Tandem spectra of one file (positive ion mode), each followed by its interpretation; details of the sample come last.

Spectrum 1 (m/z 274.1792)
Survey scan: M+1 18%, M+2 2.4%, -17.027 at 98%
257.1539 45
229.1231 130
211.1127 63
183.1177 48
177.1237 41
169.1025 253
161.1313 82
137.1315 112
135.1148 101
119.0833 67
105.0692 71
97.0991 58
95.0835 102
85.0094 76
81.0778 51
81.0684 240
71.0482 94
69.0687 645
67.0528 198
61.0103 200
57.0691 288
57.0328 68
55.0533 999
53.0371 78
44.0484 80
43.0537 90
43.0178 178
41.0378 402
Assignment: Ion formula C14H28NO2S+; adduct and structure open. Estimated probability 0.94. Observed at 564 s. Energy setting: 20.
Annotated peaks: 41.0378 C3H5+; 43.0178 C2H3O+; 43.0537 C3H7+; 44.0484 C2H6N+; 53.0371 C4H5+; 55.0533 C4H7+; 57.0328 C3H5O+; 57.0691 C4H9+; 61.0103 C2H5S+; 67.0528 C5H7+; 69.0687 C5H9+; 71.0482 C4H7O+; 81.0684 C6H9+; 85.0094 C4H5S+; 95.0835 C7H11+; 97.0991 C7H13+; 105.0692 C8H9+; 119.0833 C9H11+; 135.1148 C10H15+; 137.1315 C10H17+; 161.1313 C12H17+; 169.1025 C10H17S+; 183.1177 C11H19S+ (C3H9NO2 lost); 211.1127 C12H19OS+ (C2H9NO lost); 229.1231 C12H21O2S+ (C2H7N lost); 257.1539 C14H25O2S+ (NH3 lost)

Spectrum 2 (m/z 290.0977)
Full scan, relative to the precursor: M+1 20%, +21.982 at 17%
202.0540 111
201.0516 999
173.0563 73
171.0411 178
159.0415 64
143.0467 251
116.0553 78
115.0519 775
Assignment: Ion formula C15H16NO5+; adduct and structure open. Likely class: Carboxylic acids and derivatives. Estimated probability 0.97. Observed at 593 s. Energy setting: 20.
Annotated peaks: 115.0519 C9H7+; 143.0467 C10H7O+; 159.0415 C10H7O2+; 171.0411 C11H7O2+; 201.0516 C12H9O3+ (C3H7NO2 lost)

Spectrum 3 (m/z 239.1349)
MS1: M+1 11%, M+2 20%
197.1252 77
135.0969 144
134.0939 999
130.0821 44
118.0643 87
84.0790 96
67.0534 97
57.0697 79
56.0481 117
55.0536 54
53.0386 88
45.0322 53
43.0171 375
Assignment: Ion C12H19N2O3+, likely [M+H]+ of C12H18N2O3; structure open. Likely class: Carboxylic acids and derivatives. Estimated probability 0.91. Observed at 519 s. Energy setting: 20.
Structure candidates for C12H18N2O3 [M+H]+, most likely first: 12% CC(=O)NC(CCCCn1cccc1)C(=O)O (in silico); 7% CC(=O)c1cccn1CCCCC(N)C(=O)O (in silico); 81% other
Annotated peaks: 43.0171 C2H3O+; 45.0322 C2H5O+; 53.0386 C4H5+; 55.0536 C4H7+; 56.0481 C3H6N+; 57.0697 C4H9+; 67.0534 C5H7+; 84.0790 C5H10N+; 118.0643 C8H8N+; 197.1252 C10H17N2O2+ (C2H2O lost)

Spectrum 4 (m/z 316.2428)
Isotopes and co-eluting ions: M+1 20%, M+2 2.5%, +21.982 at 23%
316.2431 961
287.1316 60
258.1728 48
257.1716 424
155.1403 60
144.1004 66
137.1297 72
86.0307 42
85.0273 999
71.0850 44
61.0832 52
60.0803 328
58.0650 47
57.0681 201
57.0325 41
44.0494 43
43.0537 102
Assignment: Ion formula C17H34NO4+; adduct and structure open. Likely class: Fatty Acyls. Estimated probability 0.99. Observed at 557 s. Energy setting: 20.
Annotated peaks: 43.0537 C3H7+; 44.0494 C2H6N+; 57.0325 C3H5O+; 57.0681 C4H9+; 58.0650 C3H8N+; 60.0803 C3H10N+; 71.0850 C5H11+; 85.0273 C4H5O2+; 144.1004 C7H14NO2+; 257.1716 C14H25O4+ (C3H9N lost); 316.2431 precursor

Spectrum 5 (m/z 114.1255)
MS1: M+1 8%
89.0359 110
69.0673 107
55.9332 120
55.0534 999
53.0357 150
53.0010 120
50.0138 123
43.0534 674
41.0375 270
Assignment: Ion formula C7H16N+; adduct and structure open. Estimated probability 1.00. Observed at 588 s. Energy setting: 20.
Annotated peaks: 41.0375 C3H5+ (C4H11N lost); 43.0534 C3H7+ (C4H9N lost); 55.0534 C4H7+ (C3H9N lost)

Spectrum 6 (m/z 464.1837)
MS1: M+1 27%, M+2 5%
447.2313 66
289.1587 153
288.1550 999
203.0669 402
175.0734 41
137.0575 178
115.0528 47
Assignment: Ion formula C23H30NO9+; adduct and structure open. Likely class: Organooxygen compounds. Estimated probability 1.00. Observed at 559 s. Energy setting: 20.
Annotated peaks: 115.0528 C9H7+; 137.0575 C8H9O2+; 175.0734 C11H11O2+; 203.0669 C12H11O3+

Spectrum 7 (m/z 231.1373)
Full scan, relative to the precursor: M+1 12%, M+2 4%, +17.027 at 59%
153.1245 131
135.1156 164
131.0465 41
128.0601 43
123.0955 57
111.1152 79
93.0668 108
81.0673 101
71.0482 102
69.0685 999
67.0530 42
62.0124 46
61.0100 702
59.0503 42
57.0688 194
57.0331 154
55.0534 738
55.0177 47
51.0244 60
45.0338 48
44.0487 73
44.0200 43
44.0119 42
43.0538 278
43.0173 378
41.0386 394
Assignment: Ion formula C12H23O2S+; adduct and structure open. Estimated probability 0.95. Observed at 532 s. Energy setting: 20.
Annotated peaks: 41.0386 C3H5+; 43.0173 C2H3O+; 43.0538 C3H7+; 45.0338 C2H5O+; 51.0244 C4H3+; 55.0177 C3H3O+; 55.0534 C4H7+; 57.0331 C3H5O+; 57.0688 C4H9+; 59.0503 C3H7O+; 61.0100 C2H5S+; 67.0530 C5H7+; 69.0685 C5H9+; 71.0482 C4H7O+; 111.1152 C8H15+; 135.1156 C10H15+ (C2H8O2S lost)

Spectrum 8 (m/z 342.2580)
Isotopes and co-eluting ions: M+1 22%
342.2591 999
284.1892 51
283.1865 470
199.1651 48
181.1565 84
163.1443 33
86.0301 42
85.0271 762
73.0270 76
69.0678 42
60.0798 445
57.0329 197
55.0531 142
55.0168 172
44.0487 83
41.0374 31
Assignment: Ion formula C19H36NO4+; adduct and structure open. Likely class: Fatty Acyls. Estimated probability 0.99. Observed at 609 s. Energy setting: 20.
Annotated peaks: 41.0374 C3H5+; 44.0487 C2H6N+; 55.0168 C3H3O+; 55.0531 C4H7+; 57.0329 C3H5O+; 60.0798 C3H10N+; 69.0678 C5H9+; 73.0270 C3H5O2+; 85.0271 C4H5O2+; 181.1565 C12H21O+; 283.1865 C16H27O4+ (C3H9N lost); 342.2591 precursor

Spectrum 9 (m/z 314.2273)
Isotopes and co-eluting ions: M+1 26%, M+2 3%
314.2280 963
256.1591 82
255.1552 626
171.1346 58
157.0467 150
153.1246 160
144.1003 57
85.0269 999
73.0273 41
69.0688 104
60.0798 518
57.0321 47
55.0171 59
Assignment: Ion formula C17H32NO4+; adduct and structure open. Likely class: Fatty Acyls. Estimated probability 0.97. Observed at 546 s. Energy setting: 20.
Annotated peaks: 55.0171 C3H3O+; 57.0321 C3H5O+; 60.0798 C3H10N+; 69.0688 C5H9+; 73.0273 C3H5O2+; 85.0269 C4H5O2+; 144.1003 C7H14NO2+; 255.1552 C14H23O4+ (C3H9N lost); 314.2280 precursor

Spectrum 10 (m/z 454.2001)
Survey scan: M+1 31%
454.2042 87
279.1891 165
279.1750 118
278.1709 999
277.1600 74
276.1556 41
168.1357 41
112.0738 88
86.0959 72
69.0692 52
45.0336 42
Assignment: Ion formula C22H32NO9+; adduct and structure open. Likely class: Organooxygen compounds. Estimated probability 0.97. Observed at 527 s. Energy setting: 20.
Annotated peaks: 45.0336 C2H5O+; 69.0692 C5H9+; 86.0959 C5H12N+; 112.0738 C6H10NO+; 168.1357 C10H18NO+; 454.2042 precursor

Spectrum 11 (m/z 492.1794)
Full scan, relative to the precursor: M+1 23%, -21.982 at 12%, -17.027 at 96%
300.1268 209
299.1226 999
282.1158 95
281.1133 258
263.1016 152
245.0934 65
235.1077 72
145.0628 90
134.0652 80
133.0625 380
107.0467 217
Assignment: Ion formula C24H30NO10+; adduct and structure open. Likely class: Lignan glycosides. Estimated probability 1.00. Observed at 528 s. Energy setting: 20.
Annotated peaks: 107.0467 C7H7O+; 133.0625 C9H9O+; 145.0628 C10H9O+; 235.1077 C17H15O+; 245.0934 C18H13O+; 281.1133 C18H17O3+

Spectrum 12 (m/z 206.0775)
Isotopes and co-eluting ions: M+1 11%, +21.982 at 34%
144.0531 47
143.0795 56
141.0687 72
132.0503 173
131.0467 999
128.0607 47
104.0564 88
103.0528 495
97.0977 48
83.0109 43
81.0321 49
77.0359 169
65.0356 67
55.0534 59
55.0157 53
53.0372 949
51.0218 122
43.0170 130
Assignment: Ion formula C11H12NO3+; adduct and structure open. Estimated probability 0.99. Observed at 516 s. Energy setting: 20.
Annotated peaks: 43.0170 C2H3O+; 51.0218 C4H3+; 53.0372 C4H5+; 55.0157 C3H3O+; 55.0534 C4H7+; 81.0321 C5H5O+; 83.0109 C4H3O2+; 103.0528 C8H7+; 131.0467 C9H7O+ (C2H5NO2 lost)

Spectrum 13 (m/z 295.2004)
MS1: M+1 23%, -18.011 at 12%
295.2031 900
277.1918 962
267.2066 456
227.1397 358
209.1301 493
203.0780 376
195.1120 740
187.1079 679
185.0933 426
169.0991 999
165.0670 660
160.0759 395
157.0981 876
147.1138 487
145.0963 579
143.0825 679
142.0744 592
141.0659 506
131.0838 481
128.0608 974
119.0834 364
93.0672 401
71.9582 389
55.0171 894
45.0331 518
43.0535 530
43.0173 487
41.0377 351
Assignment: The ion is best explained as C16H27N2O3+. Observed at 521 s. Energy setting: 20.
Annotated peaks: 41.0377 C3H5+; 43.0173 C2H3O+; 43.0535 C3H7+; 45.0331 C2H5O+; 55.0171 C3H3O+; 93.0672 C2H9N2O2+; 119.0834 C9H11+; 131.0838 C10H11+; 141.0659 C6H9N2O2+; 143.0825 C6H11N2O2+; 145.0963 C6H13N2O2+; 147.1138 C6H15N2O2+; 157.0981 C7H13N2O2+; 160.0759 C10H10NO+; 169.0991 C13H13+; 187.1079 C8H15N2O3+; 195.1120 C10H15N2O2+; 227.1397 C11H19N2O3+ (C5H8 lost); 267.2066 C15H27N2O2+ (CO lost); 277.1918 C16H25N2O2+ (H2O lost); 295.2031 precursor

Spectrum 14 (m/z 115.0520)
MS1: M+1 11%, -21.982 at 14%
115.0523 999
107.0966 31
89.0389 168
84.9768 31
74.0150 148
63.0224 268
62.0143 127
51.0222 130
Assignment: Ion formula C9H7+; adduct and structure open. Estimated probability 0.97. Observed at 596 s. Energy setting: 20.
Annotated peaks: 51.0222 C4H3+ (C5H4 lost); 63.0224 C5H3+ (C4H4 lost); 89.0389 C7H5+ (C2H2 lost); 115.0523 precursor

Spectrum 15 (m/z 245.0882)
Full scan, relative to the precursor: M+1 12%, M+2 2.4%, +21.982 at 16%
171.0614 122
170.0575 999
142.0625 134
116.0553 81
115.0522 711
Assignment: Ion C13H13N2O3+, likely [M+H]+ of C13H12N2O3; structure open. Likely class: Carboxylic acids and derivatives. Estimated probability 0.99. Observed at 508 s. Energy setting: 20.
Structure candidates for C13H12N2O3 [M+H]+, most likely first: 30% Indolyl-3-acryloylglycine, O=C(O)CNC(=O)C=Cc1c[nH]c2ccccc12; 18% 2-[3-(1H-indol-2-yl)prop-2-enoylamino]acetic acid, O=C(O)CNC(=O)C=Cc1cc2ccccc2[nH]1; 52% other
Annotated peaks: 115.0522 C9H7+; 170.0575 C11H8NO+ (C2H5NO2 lost)

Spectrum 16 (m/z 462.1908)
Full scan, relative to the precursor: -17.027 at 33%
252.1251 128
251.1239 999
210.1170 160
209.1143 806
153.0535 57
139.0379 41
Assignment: Ion C20H32NO11+, likely [M+NH4]+ of C20H28O11; structure open. Estimated probability 0.95. Observed at 639 s. Energy setting: 20.
Annotated peaks: 139.0379 C7H7O3+; 153.0535 C8H9O3+; 209.1143 C12H17O3+; 251.1239 C14H19O4+

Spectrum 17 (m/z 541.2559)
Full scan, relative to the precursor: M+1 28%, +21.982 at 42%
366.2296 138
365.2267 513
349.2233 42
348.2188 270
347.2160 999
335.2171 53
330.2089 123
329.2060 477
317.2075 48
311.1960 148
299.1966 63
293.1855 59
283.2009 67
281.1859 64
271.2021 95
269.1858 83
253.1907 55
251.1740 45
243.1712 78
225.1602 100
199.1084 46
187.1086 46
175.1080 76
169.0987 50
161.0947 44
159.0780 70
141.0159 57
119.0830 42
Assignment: Ion C27H41O11+, likely [M+H]+ of C27H40O11; structure open. Likely class: Steroids and steroid derivatives. Estimated probability 0.95. Observed at 553 s. Energy setting: 20.
Structure candidates for C27H40O11 [M+H]+, most likely first: 39% CC12CCC(OC3OC(C(=O)O)C(O)C(O)C3O)CC1CCC1C2C(=O)CC2(C)C1CCC2(O)C(=O)CO; 25% CC12CCC(O)CC1CCC1C2C(=O)CC2(C)C1CCC2(O)C(=O)COC1OC(C(=O)O)C(O)C(O)C1O; 36% other
Annotated peaks: 119.0830 C9H11+; 141.0159 C6H5O4+; 159.0780 C11H11O+; 161.0947 C11H13O+; 169.0987 C13H13+; 187.1086 C13H15O+; 199.1084 C14H15O+; 225.1602 C17H21+; 243.1712 C17H23O+; 269.1858 C19H25O+; 271.2021 C19H27O+; 281.1859 C20H25O+; 283.2009 C20H27O+; 293.1855 C21H25O+; 299.1966 C20H27O2+; 311.1960 C21H27O2+; 317.2075 C20H29O3+; 329.2060 C21H29O3+; 335.2171 C20H31O4+; 347.2160 C21H31O4+; 365.2267 C21H33O5+

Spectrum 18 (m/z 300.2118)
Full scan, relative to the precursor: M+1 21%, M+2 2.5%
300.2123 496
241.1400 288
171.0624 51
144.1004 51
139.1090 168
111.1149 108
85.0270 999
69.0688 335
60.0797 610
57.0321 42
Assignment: Ion formula C16H30NO4+; adduct and structure open. Likely class: Fatty Acyls. Estimated probability 1.00. Observed at 502 s. Energy setting: 20.
Annotated peaks: 57.0321 C3H5O+; 60.0797 C3H10N+; 69.0688 C5H9+; 85.0270 C4H5O2+; 111.1149 C8H15+; 144.1004 C7H14NO2+; 171.0624 C8H11O4+; 241.1400 C13H21O4+ (C3H9N lost); 300.2123 precursor

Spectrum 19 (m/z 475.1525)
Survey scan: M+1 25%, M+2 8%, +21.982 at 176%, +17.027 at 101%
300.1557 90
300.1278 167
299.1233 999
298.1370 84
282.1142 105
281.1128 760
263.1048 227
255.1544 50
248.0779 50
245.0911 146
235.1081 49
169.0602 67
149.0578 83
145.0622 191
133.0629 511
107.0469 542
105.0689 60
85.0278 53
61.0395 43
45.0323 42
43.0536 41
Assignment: Ion C24H27O10+, likely [M+H]+ of C24H26O10; structure open. Likely class: Lignan glycosides. Estimated probability 0.94. Observed at 527 s. Energy setting: 20.
Structure candidates for C24H26O10 [M+H]+, most likely first: 36% Enterolactone 3''-glucuronide, O=C1OCC(Cc2cccc(OC3OC(C(=O)O)C(O)C(O)C3O)c2)C1Cc1cccc(O)c1; 32% Enterolactone 3'-glucuronide, O=C1OCC(Cc2cccc(O)c2)C1Cc1cccc(OC2OC(C(=O)O)C(O)C(O)C2O)c1; 32% other
Annotated peaks: 43.0536 C3H7+; 45.0323 C2H5O+; 85.0278 C4H5O2+; 105.0689 C8H9+; 107.0469 C7H7O+; 133.0629 C9H9O+; 145.0622 C10H9O+; 149.0578 C9H9O2+; 235.1081 C17H15O+; 263.1048 C18H15O2+; 281.1128 C18H17O3+; 299.1233 C18H19O4+

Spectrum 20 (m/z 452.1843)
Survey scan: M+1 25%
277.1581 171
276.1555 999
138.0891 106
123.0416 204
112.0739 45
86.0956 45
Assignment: Ion C22H30NO9+, likely [M+H]+ of C22H29NO9; structure open. Likely class: Organooxygen compounds. Estimated probability 0.92. Observed at 522 s. Energy setting: 20.
Structure candidates for C22H29NO9 [M+H]+, most likely first: 8% O=C(O)C1OC(Oc2cc(CCC=CC(=O)N3CCCCC3)ccc2O)C(O)C(O)C1O (in silico); 3% O=C(O)C1OC(Oc2ccc(CCC=CC(=O)N3CCCCC3)cc2O)C(O)C(O)C1O (in silico); 89% other
Annotated peaks: 86.0956 C5H12N+; 112.0739 C6H10NO+; 123.0416 C7H7O2+; 138.0891 C8H12NO+

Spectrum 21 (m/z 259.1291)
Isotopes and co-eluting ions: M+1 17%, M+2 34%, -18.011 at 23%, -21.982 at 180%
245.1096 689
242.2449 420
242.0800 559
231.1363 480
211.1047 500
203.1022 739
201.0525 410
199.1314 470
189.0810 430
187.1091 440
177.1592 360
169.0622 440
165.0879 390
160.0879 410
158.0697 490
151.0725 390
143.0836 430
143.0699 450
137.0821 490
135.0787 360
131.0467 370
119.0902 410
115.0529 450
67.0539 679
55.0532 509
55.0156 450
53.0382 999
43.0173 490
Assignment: Ion formula C14H20NaO3+; adduct and structure open. Another ion of the same compound would help confirm this. Estimated probability 0.96. Observed at 574 s. Energy setting: 20.
Annotated peaks: 43.0173 C2H3O+; 53.0382 C4H5+; 55.0156 CH4NaO+; 55.0532 C4H7+; 67.0539 C5H7+; 143.0699 C7H11O3+; 151.0725 C7H12NaO2+; 165.0879 C8H14NaO2+ (C6H6O lost); 201.0525 C10H10NaO3+ (C4H10 lost); 203.1022 C11H16NaO2+ (C3H4O lost); 231.1363 C13H20NaO2+ (CO lost)

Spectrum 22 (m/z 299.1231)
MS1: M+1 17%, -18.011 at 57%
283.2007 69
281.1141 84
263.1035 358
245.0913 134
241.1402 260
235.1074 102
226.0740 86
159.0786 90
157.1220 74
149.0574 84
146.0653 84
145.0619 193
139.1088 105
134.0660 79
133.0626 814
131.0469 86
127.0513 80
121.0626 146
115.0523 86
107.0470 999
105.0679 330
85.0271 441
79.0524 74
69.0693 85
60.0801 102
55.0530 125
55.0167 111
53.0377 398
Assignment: Enterolactone, O=C1OCC(Cc2cccc(O)c2)C1Cc1cccc(O)c1 or a close isomer (C18H18O4, [M+H]+). Estimated probability 0.91. Observed at 524 s. Energy setting: 20.
Structure candidates for C18H18O4 [M+H]+, most likely first: 25% Enterolactone, O=C1OCC(Cc2cccc(O)c2)C1Cc1cccc(O)c1; 4% 4,5-bis[(3-hydroxyphenyl)methyl]oxolan-3-one, O=C1COC(Cc2cccc(O)c2)C1Cc1cccc(O)c1; 71% other
Annotated peaks: 53.0377 C4H5+; 55.0167 C3H3O+; 55.0530 C4H7+; 69.0693 C5H9+; 79.0524 C6H7+; 85.0271 C4H5O2+; 105.0679 C8H9+; 107.0470 C7H7O+; 115.0523 C9H7+; 121.0626 C8H9O+; 131.0469 C9H7O+; 133.0626 C9H9O+; 149.0574 C9H9O2+; 159.0786 C11H11O+; 263.1035 C18H15O2+ (2 H2O lost); 281.1141 C18H17O3+ (H2O lost)

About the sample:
Species: Homo sapiens
Acquired on: Bruker TIMS tof MS
Material: urine
Extract: untreated raw urine
Run details: chromatography: Reversed phase; Bruker Intensity Solo 1.8 C18-2 (2.1 × 100 mm 1.8 μm 90 Å); factor: Metabolite peak Area
Study: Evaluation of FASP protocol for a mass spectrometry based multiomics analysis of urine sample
